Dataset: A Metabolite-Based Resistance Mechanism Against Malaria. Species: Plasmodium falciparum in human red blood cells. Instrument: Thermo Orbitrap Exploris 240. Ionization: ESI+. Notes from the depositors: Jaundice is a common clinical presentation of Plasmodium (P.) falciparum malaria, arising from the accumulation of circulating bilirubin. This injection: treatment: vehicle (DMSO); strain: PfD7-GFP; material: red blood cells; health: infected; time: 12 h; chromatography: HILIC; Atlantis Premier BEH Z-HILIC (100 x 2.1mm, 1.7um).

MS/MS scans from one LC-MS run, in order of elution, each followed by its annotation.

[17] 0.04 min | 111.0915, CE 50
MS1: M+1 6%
# TOP [over 70%]
111.092 [precursor]
# HIGH [30 to 70%]
70.065 [C4H8N+ (loss of C2H3N)]
# LOW [up to 10%]
42.034 [C2H4N+ (loss of C4H7N)],43.054 [C3H7+ (loss of C3H4N2)],105.924
What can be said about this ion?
Ion formula C6H11N2+; adduct and structure open.

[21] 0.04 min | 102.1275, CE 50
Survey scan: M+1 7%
# TOP [over 70%]
102.128 [precursor]
# MID [10 to 30%]
74.096 [C4H12N+ (loss of C2H4)]
# LOW [up to 10%]
46.065 [C2H8N+ (loss of C4H8)],58.065 [C3H8N+ (loss of C3H8)],72.081 [C4H10N+ (loss of C2H6)]
What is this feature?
Ion C6H16N+, likely [M+H]+ of C6H15N; structure open. Likely class: Organonitrogen compounds.
Possible structures for C6H15N [M+H]+ (probability): Triethylamine, CCN(CC)CC 0.45; other 0.55

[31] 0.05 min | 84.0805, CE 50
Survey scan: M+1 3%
# TOP [over 70%]
42.034 [C2H4N+ (loss of C3H6)]
# MID [10 to 30%]
43.037,75.921,84.081 [precursor]
Best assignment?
Ion formula C5H10N+; adduct and structure open. Possibly formed in the source.

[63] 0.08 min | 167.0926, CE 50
# TOP [over 70%]
125.082 [C5H9N4+ (loss of C2H2O)]
# LOW [up to 10%]
43.029,45.953,167.093 [precursor]
Identity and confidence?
Ion C7H11N4O+, likely [M+H]+ of C7H10N4O; structure open.
Possible structures for C7H10N4O [M+H]+ (probability): CC(=O)Nc1ncc(C)c(N)n1 (in silico) 0.10; CC(=O)Nc1nnc(C)c(C)n1 (in silico) 0.05; other 0.85

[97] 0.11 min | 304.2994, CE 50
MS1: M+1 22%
# TOP [over 70%]
91.054 [C7H7+]
# HIGH [30 to 70%]
58.065 [C3H8N+],304.299 [precursor]
# MID [10 to 30%]
212.237 [C14H30N+ (loss of C7H8)]
Annotation?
[M]+ of C21H38N: Benzododecinium, CCCCCCCCCCCC[N+](C)(C)Cc1ccccc1, or an isomer much like it. Likely class: Benzene and substituted derivatives.
Possible structures for C21H38N [M]+ (probability): Benzododecinium, CCCCCCCCCCCC[N+](C)(C)Cc1ccccc1 0.97; other 0.03

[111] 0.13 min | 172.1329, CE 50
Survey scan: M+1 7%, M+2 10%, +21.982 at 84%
# TOP [over 70%]
67.054 [C5H7+ (loss of C4H11NO2)]
# HIGH [30 to 70%]
109.101 [C8H13+ (loss of CH5NO2)]
# MID [10 to 30%]
52.930,145.937
What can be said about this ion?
Ion formula C9H18NO2+; adduct and structure open.

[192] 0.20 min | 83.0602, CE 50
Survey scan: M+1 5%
# TOP [over 70%]
42.034 [C2H4N+ (loss of C2H3N)]
# MID [10 to 30%]
83.060 [precursor]
# LOW [up to 10%]
50.081,68.023
Best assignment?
Ion formula C4H7N2+; adduct and structure open.

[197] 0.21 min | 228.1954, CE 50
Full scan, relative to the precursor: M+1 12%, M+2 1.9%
# TOP [over 70%]
55.054 [C4H7+ (loss of C9H19NO2)],67.054 [C5H7+ (loss of C8H19NO2)],81.070 [C6H9+ (loss of C7H17NO2)],95.085 [C7H11+ (loss of C6H15NO2)],182.164
# HIGH [30 to 70%]
148.829,153.843,190.832
Identity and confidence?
Ion formula C13H26NO2+; adduct and structure open.

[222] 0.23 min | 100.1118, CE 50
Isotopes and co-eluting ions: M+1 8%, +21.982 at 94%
# TOP [over 70%]
100.112 [precursor]
# HIGH [30 to 70%]
55.054 [C4H7+ (loss of C2H7N)]
# MID [10 to 30%]
50.061,83.085 [C6H11+ (loss of NH3)],91.004
Identity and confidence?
Ion formula C6H14N+; adduct and structure open. Likely class: Organonitrogen compounds.

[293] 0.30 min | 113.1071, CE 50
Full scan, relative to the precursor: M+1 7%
# TOP [over 70%]
113.107 [precursor]
# MID [10 to 30%]
96.081 [C6H10N+ (loss of NH3)]
# LOW [up to 10%]
66.932,70.065 [C4H8N+ (loss of C2H5N)],73.097
Which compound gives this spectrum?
Ion formula C6H13N2+; adduct and structure open.

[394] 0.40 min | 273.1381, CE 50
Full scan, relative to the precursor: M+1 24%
# TOP [over 70%]
180.080 [C13H10N+ (loss of C6H7N)]
# HIGH [30 to 70%]
167.073 [C12H9N+•],273.138 [precursor]
# MID [10 to 30%]
52.052,91.032,167.846,181.089 [C13H11N+•]
Best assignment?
Ion formula C19H17N2+; adduct and structure open.

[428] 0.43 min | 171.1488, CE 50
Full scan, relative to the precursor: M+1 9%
# TOP [over 70%]
46.065 [C2H8N+ (loss of C7H11NO)],72.044 [C3H6NO+ (loss of C6H13N)],89.071 [C3H9N2O+ (loss of C6H10)]
# HIGH [30 to 70%]
171.150 [precursor]
# MID [10 to 30%]
41.903,55.054 [C4H7+ (loss of C5H12N2O)],57.070 [C4H9+ (loss of C5H10N2O)],83.085 [C6H11+ (loss of C3H8N2O)]
Best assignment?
3-Cyclohexyl-1,1-dimethylurea, CN(C)C(=O)NC1CCCCC1; C9H18N2O, [M+H]+. No standard was run. Likely class: Organic carbonic acids and derivatives.
Possible structures for C9H18N2O [M+H]+ (probability): 3-Cyclohexyl-1,1-dimethylurea, CN(C)C(=O)NC1CCCCC1 0.92; other 0.08

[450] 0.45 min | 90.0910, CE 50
# TOP [over 70%]
44.049 [C2H6N+ (loss of C2H6O)]
# MID [10 to 30%]
72.081 [C4H10N+ (loss of H2O)],90.091 [precursor]
# LOW [up to 10%]
51.926
Which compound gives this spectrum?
Ion C4H12NO+, likely [M+H]+ of C4H11NO; structure open. Likely class: Organonitrogen compounds.
Possible structures for C4H11NO [M+H]+ (probability): 2-(ethylamino)ethanol, CCNCCO 0.27; Dimethylethanolamine, CN(C)CCO 0.25; 3-(methylamino)propan-1-ol, CNCCCO 0.05; other 0.43

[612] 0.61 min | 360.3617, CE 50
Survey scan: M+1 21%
# TOP [over 70%]
91.054 [C7H7+],360.364 [precursor]
# HIGH [30 to 70%]
51.953,56.898,58.065 [C3H8N+],146.987
Which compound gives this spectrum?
Ion formula C25H46N+; adduct and structure open. Likely class: Benzene and substituted derivatives.

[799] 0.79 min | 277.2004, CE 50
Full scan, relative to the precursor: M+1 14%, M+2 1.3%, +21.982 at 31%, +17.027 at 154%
# TOP [over 70%]
57.070 [C4H9+],171.138 [C10H19O2+ (loss of C4H10O3)]
# MID [10 to 30%]
73.028 [C3H5O2+]
# LOW [up to 10%]
118.973
Best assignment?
Ion C14H29O5+, likely [M+H]+ of C14H28O5; structure open. Likely class: Fatty Acyls.
Possible structures for C14H28O5 [M+H]+ (probability): 2-[2-(2-hydroxyethoxy)ethoxy]ethyl 2-propylpentanoate, CCCC(CCC)C(=O)OCCOCCOCCO 0.21; 2-[2-(2-hydroxyethoxy)ethoxy]ethyl 2-ethylhexanoate, CCCCC(CC)C(=O)OCCOCCOCCO 0.12; other 0.67

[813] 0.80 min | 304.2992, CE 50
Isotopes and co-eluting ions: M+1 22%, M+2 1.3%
# TOP [over 70%]
91.054 [C7H7+]
# HIGH [30 to 70%]
58.065 [C3H8N+],304.299 [precursor]
# MID [10 to 30%]
212.237 [C14H30N+ (loss of C7H8)]
What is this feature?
[M]+ of C21H38N: Benzododecinium, CCCCCCCCCCCC[N+](C)(C)Cc1ccccc1, or an isomer much like it. Likely class: Benzene and substituted derivatives.
Possible structures for C21H38N [M]+ (probability): Benzododecinium, CCCCCCCCCCCC[N+](C)(C)Cc1ccccc1 0.97; other 0.03

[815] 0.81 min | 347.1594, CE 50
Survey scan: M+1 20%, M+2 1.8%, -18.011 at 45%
# TOP [over 70%]
255.113 [C15H15N2O2+ (loss of C3H8O3)],283.107 [C16H15N2O3+ (loss of C2H8O2)]
# HIGH [30 to 70%]
241.097 [C14H13N2O2+ (loss of C4H10O3)]
# MID [10 to 30%]
210.092 [C14H12NO+ (loss of C4H11NO4)],212.095 [C13H12N2O+•],226.074 [C13H10N2O2+•],227.118 [C14H15N2O+ (loss of C4H8O4)],239.081,315.135 [C17H19N2O4+ (loss of CH4O)]
# LOW [up to 10%]
211.086 [C13H11N2O+ (loss of C5H12O4)],213.101 [C13H13N2O+ (loss of C5H10O4)],240.091,254.107,269.128 [C16H17N2O2+ (loss of C2H6O3)]
What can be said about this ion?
Ion C18H23N2O5+, likely [M+H]+ of C18H22N2O5; structure open.

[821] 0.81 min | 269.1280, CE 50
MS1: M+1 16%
# TOP [over 70%]
225.103,239.082 [C14H11N2O2+ (loss of C2H6)],253.098,254.104 [C15H14N2O2+•]
# HIGH [30 to 70%]
211.087 [C13H11N2O+ (loss of C3H6O)],226.109 [C14H14N2O+•],269.129 [precursor]
# MID [10 to 30%]
134.933,181.088 [C13H11N+•],241.133 [C15H17N2O+ (loss of CO)]
What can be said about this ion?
Ion C16H17N2O2+, likely [M+H]+ of C16H16N2O2; structure open.
Possible structures for C16H16N2O2 [M+H]+ (probability): C=C1C=C(C)c2cc3c(C)cc(O)nc3c(O)c2N1C 0.24; CC1=C(C)CC2=C(C1)C(=O)c1nc(C)c(C)nc1C2=O 0.09; CC1(C)C(=O)Nc2cc3c4c([nH]c3cc21)C(=O)CCC4 (in silico) 0.03; other 0.64

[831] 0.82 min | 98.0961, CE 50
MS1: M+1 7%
# TOP [over 70%]
57.070 [C4H9+ (loss of C2H3N)]
# LOW [up to 10%]
41.038 [C3H5+ (loss of C3H7N)]
What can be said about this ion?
Ion formula C6H12N+; adduct and structure open.

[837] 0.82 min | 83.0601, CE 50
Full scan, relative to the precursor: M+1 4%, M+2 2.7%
# TOP [over 70%]
42.034 [C2H4N+ (loss of C2H3N)]
# MID [10 to 30%]
83.060 [precursor]
# LOW [up to 10%]
59.049
What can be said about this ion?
Ion formula C4H7N2+; adduct and structure open.

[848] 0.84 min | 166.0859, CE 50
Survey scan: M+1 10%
# TOP [over 70%]
166.086 [precursor]
# HIGH [30 to 70%]
123.068 [C7H9NO+•]
# MID [10 to 30%]
94.065 [C6H8N+ (loss of C3H4O2)],95.073,151.063 [C8H9NO2+•]
# LOW [up to 10%]
79.054 [C6H7+ (loss of C3H5NO2)],80.049 [C5H6N+ (loss of C4H6O2)],91.054 [C7H7+ (loss of C2H5NO2)],106.065 [C7H8N+ (loss of C2H4O2)],108.044 [C6H6NO+ (loss of C3H6O)],120.081 [C8H10N+ (loss of CH2O2)],122.060 [C7H8NO+ (loss of C2H4O)],138.091 [C8H12NO+ (loss of CO)],150.054 [C8H8NO2+ (loss of CH4)]
Identity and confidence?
Ion formula C9H12NO2+; adduct and structure open.

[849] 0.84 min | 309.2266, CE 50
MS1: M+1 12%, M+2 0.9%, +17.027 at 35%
# TOP [over 70%]
59.049 [C3H7O+]
# LOW [up to 10%]
57.033 [C3H5O+],117.092,118.949
What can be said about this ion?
Ion C15H33O6+, likely [M+H]+ of C15H32O6; structure open. Likely class: Organooxygen compounds.
Possible structures for C15H32O6 [M+H]+ (probability): PPG (5), CC(O)COC(C)COC(C)COC(C)COC(C)CO 0.28; CC(O)COCC(C)OC(C)COCC(C)OC(C)CO 0.08; CC(O)COC(C)COCC(C)OCC(C)OCC(C)O 0.04; OCCCOCCCOCCCOCCCOCCCO 0.03; other 0.57

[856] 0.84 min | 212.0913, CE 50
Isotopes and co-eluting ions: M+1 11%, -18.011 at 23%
# TOP [over 70%]
152.071 [C8H10NO2+ (loss of C2H4O2)]
# HIGH [30 to 70%]
92.049 [C6H6N+ (loss of C4H8O4)],120.044 [C7H6NO+ (loss of C3H8O3)],166.086 [C9H12NO2+ (loss of CH2O2)]
# MID [10 to 30%]
65.038 [C5H5+ (loss of C5H9NO4)],106.065 [C7H8N+ (loss of C3H6O4)],134.060 [C8H8NO+ (loss of C2H6O3)],162.055 [C9H8NO2+ (loss of CH6O2)],180.065 [C9H10NO3+ (loss of CH4O)],194.081 [C10H12NO3+ (loss of H2O)]
# LOW [up to 10%]
58.065 [C3H8N+ (loss of C7H6O4)],67.054 [C5H7+ (loss of C5H7NO4)],79.054 [C6H7+ (loss of C4H7NO4)],124.076 [C7H10NO+ (loss of C3H4O3)]
Which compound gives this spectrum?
Ion formula C10H14NO4+; adduct and structure open.

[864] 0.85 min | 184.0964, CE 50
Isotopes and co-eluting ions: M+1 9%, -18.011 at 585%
# TOP [over 70%]
92.049 [C6H6N+ (loss of C3H8O3)],152.070 [C8H10NO2+ (loss of CH4O)]
# HIGH [30 to 70%]
120.045 [C7H6NO+ (loss of C2H8O2)],124.076 [C7H10NO+ (loss of C2H4O2)],125.060 [C7H9O2+ (loss of C2H5NO)]
# MID [10 to 30%]
59.049 [C3H7O+ (loss of C6H7NO2)],65.039 [C5H5+ (loss of C4H9NO3)],75.062,97.064 [C6H9O+ (loss of C3H5NO2)],110.060 [C6H8NO+ (loss of C3H6O2)],120.983
Annotation?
Ion C9H14NO3+, likely [M+H]+ of C9H13NO3; structure open.

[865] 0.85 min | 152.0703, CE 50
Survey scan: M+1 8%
# TOP [over 70%]
92.049 [C6H6N+ (loss of C2H4O2)],120.044 [C7H6NO+ (loss of CH4O)],152.071 [precursor]
# HIGH [30 to 70%]
65.039 [C5H5+ (loss of C3H5NO2)]
# MID [10 to 30%]
59.049 [C3H7O+ (loss of C5H3NO)],67.054 [C5H7+ (loss of C3H3NO2)],124.075 [C7H10NO+ (loss of CO)]
# LOW [up to 10%]
55.006,81.070 [C6H9+ (loss of C2HNO2)],123.954
Identity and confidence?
Ion formula C8H10NO2+; adduct and structure open.

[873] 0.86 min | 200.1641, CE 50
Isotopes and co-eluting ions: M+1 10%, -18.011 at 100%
# TOP [over 70%]
81.070 [C6H9+ (loss of C5H13NO2)],95.086 [C7H11+ (loss of C4H11NO2)]
# HIGH [30 to 70%]
129.991,187.149
What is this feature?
Ion formula C11H22NO2+; adduct and structure open.

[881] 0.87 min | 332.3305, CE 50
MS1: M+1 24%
# TOP [over 70%]
91.054 [C7H7+],332.331 [precursor]
# HIGH [30 to 70%]
58.065 [C3H8N+]
# MID [10 to 30%]
240.268 [C16H34N+ (loss of C7H8)]
What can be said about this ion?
[M]+ of C23H42N: Benzyl-dimethyl-tetradecylammonium, CCCCCCCCCCCCCC[N+](C)(C)Cc1ccccc1, or an isomer much like it. Likely class: Benzene and substituted derivatives.
Possible structures for C23H42N [M]+ (probability): Benzyl-dimethyl-tetradecylammonium, CCCCCCCCCCCCCC[N+](C)(C)Cc1ccccc1 0.97; other 0.03

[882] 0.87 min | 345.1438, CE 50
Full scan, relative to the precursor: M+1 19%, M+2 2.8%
# TOP [over 70%]
253.097 [C15H13N2O2+ (loss of C3H8O3)],271.108 [C15H15N2O3+ (loss of C3H6O2)],285.124 [C16H17N2O3+ (loss of C2H4O2)]
# HIGH [30 to 70%]
225.102 [C14H13N2O+ (loss of C4H8O4)],295.107 [C17H15N2O3+ (loss of CH6O2)]
# MID [10 to 30%]
197.108,267.110 [C13H17NO5+•],271.005,273.245
Identity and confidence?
Ion C18H21N2O5+, likely [M+H]+ of C18H20N2O5; structure open.

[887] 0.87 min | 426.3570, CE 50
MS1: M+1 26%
# TOP [over 70%]
85.028 [C4H5O2+]
# MID [10 to 30%]
60.081 [C3H10N+],426.357 [precursor]
# LOW [up to 10%]
55.054,57.034,57.070,69.070,144.102
What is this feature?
Ion formula C25H48NO4+; adduct and structure open. Likely class: Fatty Acyls.

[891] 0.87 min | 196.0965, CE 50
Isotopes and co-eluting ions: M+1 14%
# TOP [over 70%]
149.047 [C8H7NO2+•],181.073 [C9H11NO3+•]
# HIGH [30 to 70%]
93.057 [C6H7N+•],121.052 [C7H7NO+•],167.058 [C8H9NO3+•],196.097 [precursor]
# MID [10 to 30%]
66.047,131.851
What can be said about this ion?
Ion C10H14NO3+, likely [M+H]+ of C10H13NO3; structure open. Likely class: Benzene and substituted derivatives.
Possible structures for C10H13NO3 [M+H]+ (probability): Damascenine, CNc1c(OC)cccc1C(=O)OC 0.22; other 0.78

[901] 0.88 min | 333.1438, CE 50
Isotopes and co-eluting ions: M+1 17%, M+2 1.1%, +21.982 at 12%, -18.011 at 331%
# TOP [over 70%]
91.054 [C7H7+]
# HIGH [30 to 70%]
58.065 [C3H8N+],92.057,255.112 [C15H15N2O2+ (loss of C2H6O3)]
# MID [10 to 30%]
241.098 [C14H13N2O2+ (loss of C3H8O3)],241.272,256.100,283.107 [C16H15N2O3+ (loss of CH6O2)]
# LOW [up to 10%]
212.095,213.104,226.074,227.118 [C14H15N2O+ (loss of C3H6O4)],239.081 [C14H11N2O2+ (loss of C3H10O3)],301.117
Identity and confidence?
Ion formula C17H21N2O5+; adduct and structure open. Another ion of the same compound would help confirm this.

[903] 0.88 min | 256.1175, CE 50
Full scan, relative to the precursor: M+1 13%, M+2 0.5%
# TOP [over 70%]
164.070 [C9H10NO2+ (loss of C3H8O3)]
# HIGH [30 to 70%]
224.092 [C11H14NO4+ (loss of CH4O)]
# MID [10 to 30%]
75.044 [C3H7O2+ (loss of C9H11NO3)],178.086 [C10H12NO2+ (loss of C2H6O3)]
# LOW [up to 10%]
67.054,79.054,94.066,107.073,108.081 [C7H10N+ (loss of C5H8O5)],121.052,135.068,136.076 [C8H10NO+ (loss of C4H8O4)],150.055 [C8H8NO2+ (loss of C4H10O3)],206.082
What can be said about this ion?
Ion C12H18NO5+, likely [M+H]+ of C12H17NO5; structure open.

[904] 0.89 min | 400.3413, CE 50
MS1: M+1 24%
# TOP [over 70%]
85.028 [C4H5O2+]
# MID [10 to 30%]
400.342 [precursor]
# LOW [up to 10%]
57.033,57.070,60.081 [C3H10N+],144.102,341.268
Annotation?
Ion formula C23H46NO4+; adduct and structure open. Likely class: Fatty Acyls.
